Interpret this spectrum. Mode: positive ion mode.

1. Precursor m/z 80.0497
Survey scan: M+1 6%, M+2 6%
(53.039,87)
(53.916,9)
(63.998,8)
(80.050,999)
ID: Composition C5H6N+; not identified further. Elutes at 21.5 min. Energy setting: 35.
Assigned peaks: 53.039 C4H5+ (loss of HCN) | 80.050 precursor

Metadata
Organism or sample type: Vibrio cholerae
Acquired on: Thermo Fusion Orbitrap
Sample: method: hilic pos; material: bacterial cells; strain: N16961 background
Dataset: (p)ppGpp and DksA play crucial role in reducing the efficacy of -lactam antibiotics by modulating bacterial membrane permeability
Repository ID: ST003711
